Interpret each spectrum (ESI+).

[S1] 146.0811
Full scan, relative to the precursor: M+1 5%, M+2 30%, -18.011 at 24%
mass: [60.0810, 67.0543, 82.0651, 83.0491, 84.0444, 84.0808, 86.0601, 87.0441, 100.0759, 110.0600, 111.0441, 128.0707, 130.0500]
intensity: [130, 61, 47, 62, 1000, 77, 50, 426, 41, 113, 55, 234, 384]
assignment: ["C3H10N+ (loss of C3H2O3)", "C5H7+ (loss of CH5NO3)", "C5H8N+ (loss of CH2O2 + H2O)", "C5H7O+ (loss of CH5NO2)", "C4H6NO+ (loss of C2H6O2)", "C5H10N+ (loss of CH2O3)", "C4H8NO+ (loss of C2H4O2)", "C4H7O2+ (loss of C2H5NO)", "C5H10NO+ (loss of CH2O2)", "C6H8NO+ (loss of 2 H2O)", "C6H7O2+ (loss of H2O + NH3)", "C6H10NO2+ (loss of H2O)", "C5H8NO3+ (loss of CH4)"]
Composition C6H12NO3+; not identified further. Retention 42 s. Energy setting: 40.

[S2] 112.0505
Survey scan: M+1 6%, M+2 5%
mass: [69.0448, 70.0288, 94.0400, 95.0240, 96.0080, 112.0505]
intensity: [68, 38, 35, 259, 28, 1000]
assignment: ["C3H5N2+ (loss of HNCO)", null, "C4H4N3+ (loss of H2O)", "C4H3N2O+ (loss of NH3)", null, "precursor"]
Level 2: Cytosine | C4H5N3O | [M+H]+ | Nc1ccnc(=O)[nH]1. Class: Organoheterocyclic compounds > Diazines. Retention 42 s. Energy setting: 40.

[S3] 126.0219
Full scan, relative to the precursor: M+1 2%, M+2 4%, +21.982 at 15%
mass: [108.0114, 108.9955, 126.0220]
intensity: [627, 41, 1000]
assignment: ["C2H6NO2S+ (loss of H2O)", "C2H5O3S+ (loss of NH3)", "precursor"]
Ion C2H8NO3S+, likely [M+H]+ of C2H7NO3S; structure open. Retention 43 s. Energy setting: 40.
Chance of each structure for C2H7NO3S [M+H]+: Taurine, NCCS(=O)(=O)O, p=0.21; other, p=0.79

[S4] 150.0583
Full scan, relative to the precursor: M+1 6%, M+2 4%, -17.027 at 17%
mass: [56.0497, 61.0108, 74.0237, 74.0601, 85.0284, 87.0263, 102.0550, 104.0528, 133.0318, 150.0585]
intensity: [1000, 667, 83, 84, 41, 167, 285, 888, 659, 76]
assignment: ["C3H6N+ (loss of C2H6O2S)", "C2H5S+ (loss of C3H7NO2)", "C2H4NO2+ (loss of C3H8S)", "C3H8NO+ (loss of C2H4OS)", "C4H5O2+ (loss of CH7NS)", "C4H7S+ (loss of CH5NO2)", "C4H8NO2+ (loss of CH4S)", "C4H10NS+ (loss of CH2O2)", "C5H9O2S+ (loss of NH3)", "precursor"]
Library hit: Methionine; C5H11NO2S; [M+H]+; OC(=O)C(N)CCSC. Compound class: Carboxylic acids and derivatives. Retention 61 s. Energy setting: 40.

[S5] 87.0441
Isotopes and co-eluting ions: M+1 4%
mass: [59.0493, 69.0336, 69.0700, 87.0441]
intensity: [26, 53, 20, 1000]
assignment: ["C3H7O+ (loss of CO)", "C4H5O+ (loss of H2O)", null, "precursor"]
Ion C4H7O2+, likely [M+H]+ of C4H6O2; structure open. Retention 70 s. Energy setting: 40.
Chance of each structure for C4H6O2 [M+H]+: gamma-Butyrolactone, O=C1CCCO1, p=0.32; CC(=O)C(C)=O, p=0.07; Crotonic acid, CC=CC(=O)O, p=0.06; other, p=0.55

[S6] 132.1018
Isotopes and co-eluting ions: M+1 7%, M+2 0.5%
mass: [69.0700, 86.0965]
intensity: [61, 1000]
assignment: ["C5H9+ (loss of CH5NO2)", "C5H12N+ (loss of CH2O2)"]
Ion C6H14NO2+, likely [M+H]+ of C6H13NO2; structure open. Class: Carboxylic acids and derivatives. Retention 92 s. Energy setting: 40.
Chance of each structure for C6H13NO2 [M+H]+: 2-(propylamino)propanoic acid, CCCNC(C)C(=O)O, p=0.10; Leucine, CC(C)CC(N)C(=O)O, p=0.09; other, p=0.81

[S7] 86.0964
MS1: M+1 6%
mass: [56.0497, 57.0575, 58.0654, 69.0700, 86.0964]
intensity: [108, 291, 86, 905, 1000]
assignment: ["C3H6N+ (loss of C2H6)", null, "C3H8N+ (loss of C2H4)", "C5H9+ (loss of NH3)", "precursor"]
Composition C5H12N+; not identified further. Retention 95 s. Energy setting: 40.

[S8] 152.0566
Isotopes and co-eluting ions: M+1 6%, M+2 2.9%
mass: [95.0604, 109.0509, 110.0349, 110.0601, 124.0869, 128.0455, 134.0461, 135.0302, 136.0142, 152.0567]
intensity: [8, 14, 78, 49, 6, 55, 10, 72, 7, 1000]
assignment: [null, "C4H5N4+ (loss of HNCO)", "C4H4N3O+ (loss of CH2N2)", null, null, null, "C5H4N5+ (loss of H2O)", "C5H3N4O+ (loss of NH3)", null, "precursor"]
guanine, C5H5N5O, [M+H]+, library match (level 2). SMILES Nc1nc(=O)c2[nH]cnc2[nH]1 Regioisomers cannot be ruled out by MS2. Class: Organoheterocyclic compounds / Imidazopyrimidines. Retention 113 s. Energy setting: 40.

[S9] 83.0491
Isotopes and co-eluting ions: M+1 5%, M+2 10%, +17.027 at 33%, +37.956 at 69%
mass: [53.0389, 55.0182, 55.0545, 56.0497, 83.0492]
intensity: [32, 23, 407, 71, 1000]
assignment: ["C4H5+ (loss of CH2O)", "C3H3O+ (loss of C2H4)", "C4H7+ (loss of CO)", null, "precursor"]
Composition C5H7O+; not identified further. Retention 124 s. Energy setting: 40.

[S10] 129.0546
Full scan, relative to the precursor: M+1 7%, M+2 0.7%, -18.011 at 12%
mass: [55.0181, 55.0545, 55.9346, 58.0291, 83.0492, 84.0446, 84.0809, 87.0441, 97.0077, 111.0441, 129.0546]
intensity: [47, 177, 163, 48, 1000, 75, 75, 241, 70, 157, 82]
assignment: ["C3H3O+ (loss of C3H6O2)", "C4H7+ (loss of C2H2O3)", null, null, "C5H7O+ (loss of CH2O2)", null, null, "C4H7O2+ (loss of C2H2O)", null, "C6H7O2+ (loss of H2O)", "precursor"]
Composition C6H9O3+; not identified further. Retention 125 s. Energy setting: 40.

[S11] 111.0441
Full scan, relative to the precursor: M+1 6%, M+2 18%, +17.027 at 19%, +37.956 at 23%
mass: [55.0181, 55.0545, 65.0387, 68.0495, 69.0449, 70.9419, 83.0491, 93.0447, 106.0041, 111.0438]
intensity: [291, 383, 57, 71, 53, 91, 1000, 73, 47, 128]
assignment: ["C3H3O+ (loss of C3H4O)", "C4H7+ (loss of C2O2)", "C5H5+ (loss of CH2O2)", null, null, null, "C5H7O+ (loss of CO)", null, null, "precursor"]
Composition C6H7O2+; not identified further. Class: Phenols. Retention 127 s. Energy setting: 40.

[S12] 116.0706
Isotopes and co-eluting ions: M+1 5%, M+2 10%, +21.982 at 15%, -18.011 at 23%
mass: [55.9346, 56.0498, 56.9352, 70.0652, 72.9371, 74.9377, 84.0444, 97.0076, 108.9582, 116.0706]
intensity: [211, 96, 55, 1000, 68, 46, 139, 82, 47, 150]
assignment: [null, "C3H6N+ (loss of C2H4O2)", null, "C4H8N+ (loss of CH2O2)", null, null, "C4H6NO+ (loss of CH4O)", null, null, "precursor"]
Ion C5H10NO2+, likely [M+H]+ of C5H9NO2; structure open. Retention 153 s. Energy setting: 40.
Chance of each structure for C5H9NO2 [M+H]+: Proline, O=C(O)C1CCCN1, p=0.18; Allylglycine, C=CCC(N)C(=O)O, p=0.05; other, p=0.77

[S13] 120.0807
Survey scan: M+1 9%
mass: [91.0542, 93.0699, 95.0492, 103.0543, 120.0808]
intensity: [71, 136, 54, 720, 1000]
assignment: ["C7H7+ (loss of CH3N)", "C7H9+ (loss of HCN)", null, "C8H7+ (loss of NH3)", "precursor"]
Composition C8H10N+; not identified further. Retention 162 s. Energy setting: 40.

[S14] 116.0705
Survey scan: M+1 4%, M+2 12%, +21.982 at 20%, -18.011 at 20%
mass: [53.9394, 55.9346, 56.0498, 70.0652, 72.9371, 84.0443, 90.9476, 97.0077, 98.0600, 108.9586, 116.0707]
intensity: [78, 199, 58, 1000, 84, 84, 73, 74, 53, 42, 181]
assignment: [null, null, "C3H6N+ (loss of C2H4O2)", "C4H8N+ (loss of CH2O2)", null, "C4H6NO+ (loss of CH4O)", null, null, "C5H8NO+ (loss of H2O)", null, "precursor"]
Ion C5H10NO2+, likely [M+H]+ of C5H9NO2; structure open. Class: Carboxylic acids and derivatives. Retention 193 s. Energy setting: 40.
Chance of each structure for C5H9NO2 [M+H]+: Proline, O=C(O)C1CCCN1, p=0.19; Allylglycine, C=CCC(N)C(=O)O, p=0.05; other, p=0.76

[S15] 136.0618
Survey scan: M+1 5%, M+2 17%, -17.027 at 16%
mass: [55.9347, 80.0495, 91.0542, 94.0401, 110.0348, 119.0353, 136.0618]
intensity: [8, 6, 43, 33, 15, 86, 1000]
assignment: [null, null, null, "C4H4N3+ (loss of CH2N2)", null, "C5H3N4+ (loss of NH3)", "precursor"]
Composition C5H6N5+; not identified further. Class: Imidazopyrimidines. Retention 212 s. Energy setting: 40.

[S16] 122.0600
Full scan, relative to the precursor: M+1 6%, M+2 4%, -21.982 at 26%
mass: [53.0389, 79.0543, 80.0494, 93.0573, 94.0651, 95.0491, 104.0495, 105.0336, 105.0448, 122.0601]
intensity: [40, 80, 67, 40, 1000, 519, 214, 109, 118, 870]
assignment: ["C4H5+ (loss of C3H3NO)", "C6H7+ (loss of HNCO)", "C5H6N+ (loss of C2H2O)", null, "C6H8N+ (loss of CO)", "C6H7O+ (loss of HCN)", "C7H6N+ (loss of H2O)", "C7H5O+ (loss of NH3)", null, "precursor"]
Composition C7H8NO+; not identified further. Retention 265 s. Energy setting: 40.

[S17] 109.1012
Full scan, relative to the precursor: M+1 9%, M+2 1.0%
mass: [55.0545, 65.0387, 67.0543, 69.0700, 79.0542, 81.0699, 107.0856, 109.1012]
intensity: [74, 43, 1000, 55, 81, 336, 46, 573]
assignment: ["C4H7+ (loss of C4H6)", "C5H5+ (loss of C3H8)", "C5H7+ (loss of C3H6)", "C5H9+ (loss of C3H4)", "C6H7+ (loss of C2H6)", "C6H9+ (loss of C2H4)", null, "precursor"]
Composition C8H13+; not identified further. Retention 326 s. Energy setting: 40.

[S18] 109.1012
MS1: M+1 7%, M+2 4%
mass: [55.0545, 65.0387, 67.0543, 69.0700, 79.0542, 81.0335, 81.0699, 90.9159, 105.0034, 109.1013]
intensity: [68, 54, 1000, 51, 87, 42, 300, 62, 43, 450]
assignment: ["C4H7+ (loss of C4H6)", "C5H5+ (loss of C3H8)", "C5H7+ (loss of C3H6)", "C5H9+ (loss of C3H4)", "C6H7+ (loss of C2H6)", null, "C6H9+ (loss of C2H4)", null, null, "precursor"]
Composition C8H13+; not identified further. Retention 353 s. Energy setting: 40.

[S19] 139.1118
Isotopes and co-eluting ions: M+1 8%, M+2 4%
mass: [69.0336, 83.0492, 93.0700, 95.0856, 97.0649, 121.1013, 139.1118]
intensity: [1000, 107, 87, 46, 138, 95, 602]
assignment: ["C4H5O+ (loss of C5H10)", "C5H7O+ (loss of C4H8)", "C7H9+ (loss of C2H6O)", "C7H11+ (loss of C2H4O)", "C6H9O+ (loss of C3H6)", "C9H13+ (loss of H2O)", "precursor"]
[M+H]+, C9H14O, CC1=CC(=O)CC(C)(C)C1, Isophorone [level 2]. Retention 372 s. Energy setting: 40.

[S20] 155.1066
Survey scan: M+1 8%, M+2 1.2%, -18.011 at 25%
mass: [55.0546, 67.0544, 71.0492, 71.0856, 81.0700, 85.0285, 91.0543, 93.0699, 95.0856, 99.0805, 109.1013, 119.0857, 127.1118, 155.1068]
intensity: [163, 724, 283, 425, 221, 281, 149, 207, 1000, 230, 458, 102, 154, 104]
assignment: ["C4H7+", "C5H7+ (loss of C4H8O2)", "C4H7O+ (loss of C5H8O)", "C5H11+ (loss of C4H4O2)", "C6H9+ (loss of C3H6O2)", "C4H5O2+ (loss of C5H10)", "C7H7+ (loss of C2H8O2)", "C7H9+ (loss of C2H6O2)", "C7H11+ (loss of C2H4O2)", "C6H11O+ (loss of C3H4O)", "C8H13+ (loss of CH2O2)", "C9H11+ (loss of 2 H2O)", "C8H15O+ (loss of CO)", "precursor"]
Composition C9H15O2+; not identified further. Retention 384 s. Energy setting: 40.
Chance of each structure: 5-pentyl-3H-furan-2-one, CCCCCC1=CCC(=O)O1 as [M+H]+, p=0.10; 4-oxononanoic acid, CCCCCC(=O)CCC(=O)O as [M+H-H2O]+, p=0.06; other, p=0.84

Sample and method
Source: Homo sapiens
Acquired on: Thermo Q Exactive HF-X Orbitrap
Material: monocytes (cultured cells)
Method: reversed phase C18, positive mode
Treatment: beta-glucan
Sample: sample source: Cultured cells; chromatography: Reversed phase; ACQUITY UPLC BEH C18 (100 x 2.1mm,1.7um)
Project: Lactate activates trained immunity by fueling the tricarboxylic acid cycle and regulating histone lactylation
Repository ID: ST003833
